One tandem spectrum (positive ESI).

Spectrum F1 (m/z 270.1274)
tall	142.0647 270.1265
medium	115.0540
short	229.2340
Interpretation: C20H16N+; most likely C20H15N as [M+H]+. No structure assigned. tR 77.1 min.
Fragment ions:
- 270.1265 precursor
- 142.0647 C10H8N+ (C10H8 lost)
- 115.0540 C9H7+ (C11H9N lost)
Structure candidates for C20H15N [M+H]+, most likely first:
- N-naphthalen-2-ylnaphthalen-2-amine, c1ccc2cc(Nc3ccc4ccccc4c3)ccc2c1: 0.48
- N-naphthalen-1-ylnaphthalen-1-amine, c1ccc2c(Nc3cccc4ccccc34)cccc2c1: 0.23
- other: 0.29

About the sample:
Organism: Streptomyces coelicolor
Acquired on: Diones UltiMate 3000
Study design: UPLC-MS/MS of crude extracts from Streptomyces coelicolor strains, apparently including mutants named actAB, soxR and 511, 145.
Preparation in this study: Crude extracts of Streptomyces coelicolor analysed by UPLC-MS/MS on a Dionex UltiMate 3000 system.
Dataset: Streptomyces data August 2019
Accession: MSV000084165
